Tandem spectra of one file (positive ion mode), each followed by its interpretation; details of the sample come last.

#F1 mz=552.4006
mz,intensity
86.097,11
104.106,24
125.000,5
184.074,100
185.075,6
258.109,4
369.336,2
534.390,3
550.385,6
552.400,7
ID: Fragments are those of a lysophosphatidylcholine. Mass fits LPC 20:0, C28H58NO7P, as [M+H]+. Retention 4.6 min.
Assigned peaks: m/z 552.400 C28H59NO7P+ (precursor); m/z 258.109 C8H21NO6P+; m/z 125.000 C2H6O4P+; m/z 104.106 C5H14NO+; m/z 86.097 C5H12N+

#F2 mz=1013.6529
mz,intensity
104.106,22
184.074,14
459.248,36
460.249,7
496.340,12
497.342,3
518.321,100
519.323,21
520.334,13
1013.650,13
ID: The ion is C48H100N2NaO14P2+. Class: Glycerophospholipids. Confidence 0.99. Retention 3.6 min.
Assigned peaks: m/z 496.340 C31H46NO4+; m/z 104.106 C5H14NO+

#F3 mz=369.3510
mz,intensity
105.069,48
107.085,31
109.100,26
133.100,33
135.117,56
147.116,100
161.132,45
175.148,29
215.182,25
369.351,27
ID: The ion is C27H45+. Class: Steroids and steroid derivatives. Confidence 1.00. Retention 6.2 min.
Assigned peaks: m/z 369.351 C27H45+ (precursor); m/z 161.132 C12H17+; m/z 147.116 C11H15+; m/z 135.117 C10H15+; m/z 133.100 C10H13+; m/z 107.085 C8H11+; m/z 105.069 C8H9+
Ranked candidates: CC(C)CCCC(C)C1CCC2C3C=CC4=CCCCC4(C)C3CCC12C as [M+H]+ (15%); C=CC(C(C)C)C(C)C1CCC2C3CC=C4CCCCC4(C)C3CCC12C as [M+H]+ (10%); Cholesta-3,5-diene, CC(C)CCCC(C)C1CCC2C3CC=C4C=CCCC4(C)C3CCC12C as [M+H]+ (5%); Allocholesterol, CC(C)CCCC(C)C1CCC2C3CCC4=CC(O)CCC4(C)C3CCC12C as [M+H-H2O]+ (5%); CC(C)CCCC(C)C1CCC2C3CCC4=CCC=CC4(C)C3CCC12C as [M+H]+ (5%); none of these (60%)

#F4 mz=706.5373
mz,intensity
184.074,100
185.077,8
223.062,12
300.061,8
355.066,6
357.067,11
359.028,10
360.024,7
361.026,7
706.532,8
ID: Fragments are those of a phosphatidylcholine. Mass fits PC 30:0, C38H76NO8P, as [M+H]+. Retention 7.0 min.

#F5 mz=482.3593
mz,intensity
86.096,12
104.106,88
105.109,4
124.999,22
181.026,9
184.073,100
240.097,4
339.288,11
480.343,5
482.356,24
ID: [M+H]+ of C24H52NO6P. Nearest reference: LPC O-16:0; the fit is partial. The spectrum gives chain length, not branching or attachment site. Compound class: ether lysophosphatidylcholine. Retention 3.8 min.
Assigned peaks: m/z 482.356 C24H53NO6P+ (precursor); m/z 124.999 C2H6O4P+; m/z 104.106 C5H14NO+; m/z 86.096 C5H12N+

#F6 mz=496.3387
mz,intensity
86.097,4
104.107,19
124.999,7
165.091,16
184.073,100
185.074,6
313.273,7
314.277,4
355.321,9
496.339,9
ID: The ion is C24H51NO7P+. Class: Glycerophospholipids. Confidence 1.00. Retention 4.6 min.
Assigned peaks: m/z 496.339 C24H51NO7P+ (precursor); m/z 313.273 C19H37O3+; m/z 165.091 C10H13O2+; m/z 124.999 C2H6O4P+; m/z 104.107 C5H14NO+

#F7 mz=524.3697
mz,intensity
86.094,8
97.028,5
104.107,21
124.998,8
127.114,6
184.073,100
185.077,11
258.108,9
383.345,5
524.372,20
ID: The ion is C26H55NO7P+. Class: Glycerophospholipids. Confidence 1.00. Retention 5.3 min.
Assigned peaks: m/z 524.372 C26H55NO7P+ (precursor); m/z 124.998 C2H6O4P+; m/z 104.107 C5H14NO+; m/z 97.028 C5H5O2+

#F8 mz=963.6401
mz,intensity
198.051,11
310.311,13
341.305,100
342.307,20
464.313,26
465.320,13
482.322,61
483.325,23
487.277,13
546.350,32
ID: The ion is C46H97N2O14P2+. Class: Glycerophospholipids. Confidence 0.95. Retention 4.3 min.
Assigned peaks: m/z 482.322 C23H49NO7P+; m/z 465.320 C27H45O6+; m/z 198.051 C5H13NO5P+

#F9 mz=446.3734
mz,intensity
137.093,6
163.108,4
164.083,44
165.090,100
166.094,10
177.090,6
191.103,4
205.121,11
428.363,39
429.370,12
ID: Formula C27H47N3O2 ([M+H]+), rings plus double bonds: 6. No structure assigned. Retention 6.6 min.
Assigned peaks: m/z 429.370 C27H47N3O+•; m/z 428.363 C27H46N3O+ (H2O lost); m/z 205.121 C13H17O2+; m/z 177.090 C11H13O2+; m/z 165.090 C10H13O2+; m/z 164.083 C10H12O2+•

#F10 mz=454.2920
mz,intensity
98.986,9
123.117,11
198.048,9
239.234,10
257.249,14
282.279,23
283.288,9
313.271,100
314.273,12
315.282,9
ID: [M+H]+ of LPE 16:0, C21H44NO7P (rule-based lipid annotation). Retention 3.5 min.
Assigned peaks: m/z 313.271 C19H37O3+; m/z 282.279 C18H36NO+; m/z 123.117 C9H15+

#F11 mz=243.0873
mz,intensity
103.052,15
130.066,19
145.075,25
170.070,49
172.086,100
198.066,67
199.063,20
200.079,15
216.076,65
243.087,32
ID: Tentative: lumichrome (C12H10N4O2, [M+H]+), Cc1cc2nc3nc(O)nc(O)c3nc2cc1C, or a close isomer. Belongs to Organoheterocyclic compounds > Pteridines and derivatives. Retention 2.1 min.
Assigned peaks: m/z 243.087 C12H11N4O2+ (precursor); m/z 216.076 C11H10N3O2+ (HCN lost); m/z 198.066 C11H8N3O+ (CH3NO lost); m/z 172.086 C10H10N3+ (C2HNO2 lost); m/z 170.070 C10H8N3+ (C2H3NO2 lost); m/z 145.075 C9H9N2+ (C3H2N2O2 lost)

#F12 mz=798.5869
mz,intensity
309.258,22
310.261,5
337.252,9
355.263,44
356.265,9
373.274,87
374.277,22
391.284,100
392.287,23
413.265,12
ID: The ion is C48H80NO8+. This ion alone may not settle the call. Confidence 0.98. Retention 3.0 min.
Assigned peaks: m/z 391.284 C27H37NO+•; m/z 373.274 C27H35N+•; m/z 355.263 C24H35O2+; m/z 337.252 C24H33O+

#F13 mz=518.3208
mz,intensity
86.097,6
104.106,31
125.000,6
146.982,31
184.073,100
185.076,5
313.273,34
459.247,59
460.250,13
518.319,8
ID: The ion is C24H50NNaO7P+. Class: Glycerophospholipids. Confidence 1.00. Retention 3.5 min.
Assigned peaks: m/z 518.319 C24H50NNaO7P+ (precursor); m/z 459.247 C21H41NaO7P+ (C3H9N lost); m/z 313.273 C19H37O3+; m/z 146.982 C2H5NaO4P+; m/z 104.106 C5H14NO+; m/z 86.097 C5H12N+

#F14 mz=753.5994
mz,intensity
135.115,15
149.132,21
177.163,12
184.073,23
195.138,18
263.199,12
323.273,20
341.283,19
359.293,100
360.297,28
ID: The ion is C48H81O6+. Class: Steroids and steroid derivatives. Confidence 1.00. Retention 4.2 min.
Assigned peaks: m/z 359.293 C24H39O2+; m/z 341.283 C24H37O+; m/z 263.199 C17H27O2+; m/z 195.138 C12H19O2+; m/z 177.163 C13H21+; m/z 149.132 C11H17+; m/z 135.115 C10H15+

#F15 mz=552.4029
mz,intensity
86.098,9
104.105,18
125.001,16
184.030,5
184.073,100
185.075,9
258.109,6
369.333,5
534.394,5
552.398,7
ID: Level 3: LPC 20:0 | C28H58NO7P | [M+H]+. The spectrum gives chain length, not branching or attachment site. Retention 5.0 min.
Assigned peaks: m/z 552.398 C28H59NO7P+ (precursor); m/z 369.333 C23H45O3+; m/z 258.109 C8H21NO6P+

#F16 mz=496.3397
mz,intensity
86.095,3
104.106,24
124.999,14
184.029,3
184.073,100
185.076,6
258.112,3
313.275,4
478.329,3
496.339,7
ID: Lipid: LPC 16:0 (C24H50NO7P, [M+H]+). Retention 4.0 min.
Assigned peaks: m/z 496.339 C24H51NO7P+ (precursor); m/z 124.999 C2H6O4P+; m/z 104.106 C5H14NO+

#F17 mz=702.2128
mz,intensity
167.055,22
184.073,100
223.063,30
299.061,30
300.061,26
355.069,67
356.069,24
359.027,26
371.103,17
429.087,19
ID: Unknown. Retention 7.0 min.

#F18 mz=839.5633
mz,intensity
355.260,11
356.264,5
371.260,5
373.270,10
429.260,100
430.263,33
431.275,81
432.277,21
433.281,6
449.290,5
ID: The ion is C48H80NaO10+. Class: Steroids and steroid derivatives. Confidence 1.00. Retention 2.5 min.
Assigned peaks: m/z 431.275 C24H40NaO5+; m/z 373.270 C22H38NaO3+; m/z 355.260 C22H36NaO2+

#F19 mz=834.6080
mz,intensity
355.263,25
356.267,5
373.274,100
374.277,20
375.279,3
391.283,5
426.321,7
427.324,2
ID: The ion is C48H84NO10+. Class: Steroids and steroid derivatives. Confidence 0.97. Retention 2.6 min.
Assigned peaks: m/z 426.321 C24H44NO5+; m/z 391.283 C24H39O4+; m/z 373.274 C27H35N+•; m/z 355.263 C24H35O2+

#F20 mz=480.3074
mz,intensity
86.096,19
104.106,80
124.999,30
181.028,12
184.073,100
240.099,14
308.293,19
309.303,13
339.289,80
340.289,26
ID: The ion is C23H47NO7P+. Class: Glycerophospholipids. Confidence 1.00. Retention 3.7 min.
Assigned peaks: m/z 308.293 C20H38NO+; m/z 240.099 C8H19NO5P+; m/z 124.999 C2H6O4P+; m/z 104.106 C5H14NO+; m/z 86.096 C5H12N+

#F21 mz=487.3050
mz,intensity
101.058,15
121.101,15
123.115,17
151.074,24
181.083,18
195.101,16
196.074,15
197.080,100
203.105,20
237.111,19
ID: The ion is C29H43O6+. Confidence 0.91. Retention 5.4 min.
Assigned peaks: m/z 237.111 C13H17O4+; m/z 203.105 C13H15O2+; m/z 197.080 C10H13O4+; m/z 195.101 C11H15O3+; m/z 151.074 C9H11O2+; m/z 121.101 C9H13+; m/z 101.058 C5H9O2+

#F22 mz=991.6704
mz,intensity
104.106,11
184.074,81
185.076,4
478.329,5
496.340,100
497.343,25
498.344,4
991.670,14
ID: The ion is C48H101N2O14P2+. Class: Glycerophospholipids. Confidence 0.98. Retention 3.5 min.
Assigned peaks: m/z 991.670 C48H101N2O14P2+ (precursor); m/z 496.340 C31H46NO4+; m/z 104.106 C5H14NO+

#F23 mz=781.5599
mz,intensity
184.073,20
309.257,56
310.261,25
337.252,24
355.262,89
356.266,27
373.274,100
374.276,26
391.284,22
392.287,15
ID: The ion is C48H77O8+. Class: Steroids and steroid derivatives. Confidence 1.00. Retention 3.0 min.
Assigned peaks: m/z 391.284 C24H39O4+; m/z 373.274 C24H37O3+; m/z 355.262 C24H35O2+; m/z 337.252 C24H33O+; m/z 309.257 C23H33+

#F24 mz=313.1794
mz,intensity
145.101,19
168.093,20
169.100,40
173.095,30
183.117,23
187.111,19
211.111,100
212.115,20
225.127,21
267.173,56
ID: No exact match. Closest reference: 9-hydroxy-1,4a-dimethyl-7-propan-2-yl-2,3,4,9,10,10a-hexahydrophenanthrene-1-carboxylic acid, CC(C)c1ccc2c(c1)C(O)CC1C(C)(C(=O)O)CCCC21C ([M+H-H2O]+ 299.2006), shifted by +13.9793 (+O -H2). That gives C20H25O3+. Treat the relationship as a lead only. Retention 2.3 min.
Assigned peaks: m/z 267.173 C19H23O+ (CH2O2 lost); m/z 225.127 C16H17O+ (C4H8O2 lost); m/z 211.111 C15H15O+; m/z 187.111 C13H15O+; m/z 183.117 C14H15+; m/z 173.095 C12H13O+; m/z 169.100 C13H13+; m/z 168.093 C13H12+•; m/z 145.101 C11H13+

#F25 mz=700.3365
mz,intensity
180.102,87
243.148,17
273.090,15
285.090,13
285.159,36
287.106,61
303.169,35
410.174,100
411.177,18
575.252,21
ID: Likely formula C35H49N5O8S ([M+H]+, ion C35H50N5O8S+). Class: Tetrapyrroles and derivatives. Confidence 0.92. Retention 2.3 min.
Assigned peaks: m/z 575.252 C28H39N4O7S+; m/z 303.169 C17H23N2O3+; m/z 285.090 C20H13O2+; m/z 243.148 C15H19N2O+; m/z 180.102 C10H14NO2+
Ranked candidates for C35H49N5O8S [M+H]+: CCC1=C(C)C(Cc2[nH]c(Cc3[nH]c(CC4NC(=O)C(C)=C4CC)c(C)c3CCC(=O)O)c(CCC(=O)NCCS(=O)(=O)O)c2C)NC1=O (in silico) (6%); CCC1=C(C)C(Cc2[nH]c(Cc3[nH]c(CC4NC(=O)C(C)=C4CC)c(C)c3CCC(=O)NCCS(=O)(=O)O)c(CCC(=O)O)c2C)NC1=O (in silico) (5%); none of these (89%)

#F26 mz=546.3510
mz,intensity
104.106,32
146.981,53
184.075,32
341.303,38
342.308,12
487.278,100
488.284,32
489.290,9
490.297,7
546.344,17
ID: Tentative: LPC 18:0 (C26H54NO7P, [M+Na]+). The spectrum gives chain length, not branching or attachment site. (lysophosphatidylcholine). Retention 4.2 min.
Assigned peaks: m/z 487.278 C23H45NaO7P+ (C3H9N lost); m/z 341.303 C21H41O3+; m/z 146.981 C2H5NaO4P+; m/z 104.106 C5H14NO+

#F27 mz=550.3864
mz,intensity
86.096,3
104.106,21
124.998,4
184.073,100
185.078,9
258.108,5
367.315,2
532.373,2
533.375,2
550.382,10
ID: Level 3: LPC 20:1 | C28H56NO7P | [M+H]+. The chain is known only by its carbons and double bonds. Retention 4.6 min.
Assigned peaks: m/z 550.382 C28H57NO7P+ (precursor); m/z 258.108 C8H21NO6P+; m/z 104.106 C5H14NO+

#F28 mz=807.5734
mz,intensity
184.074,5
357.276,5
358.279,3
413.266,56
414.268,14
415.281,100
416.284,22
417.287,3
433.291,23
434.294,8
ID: The ion is C48H80NaO8+. Class: Steroids and steroid derivatives. Confidence 1.00. Retention 3.3 min.
Assigned peaks: m/z 357.276 C24H37O2+

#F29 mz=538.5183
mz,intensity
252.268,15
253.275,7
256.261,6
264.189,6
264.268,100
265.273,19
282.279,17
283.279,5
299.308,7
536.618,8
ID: Cer 18:1;O2/16:0, C34H67NO3, [M+H]+; ceramide by its class-specific fragments. Retention 7.1 min.
Assigned peaks: m/z 264.268 C18H34N+; m/z 256.261 C16H34NO+; m/z 252.268 C17H34N+

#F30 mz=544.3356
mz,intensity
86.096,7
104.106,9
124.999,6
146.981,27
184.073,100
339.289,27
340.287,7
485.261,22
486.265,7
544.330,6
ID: The ion is C26H52NNaO7P+. Class: Glycerophospholipids. Confidence 0.95. Retention 3.7 min.
Assigned peaks: m/z 544.330 C26H52NNaO7P+ (precursor); m/z 485.261 C23H43NaO7P+ (C3H9N lost); m/z 146.981 C2H5NaO4P+; m/z 104.106 C5H14NO+; m/z 86.096 C5H12N+

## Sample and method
Organism or sample type: Mus musculus
MS platform: impact
Study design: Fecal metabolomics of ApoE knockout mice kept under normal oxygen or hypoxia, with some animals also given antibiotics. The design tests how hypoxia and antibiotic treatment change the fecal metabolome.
Material: feces
Genotype: ApoE knockout
Dataset: ApoE-Knockout Mice Hypoxia Antibiotics
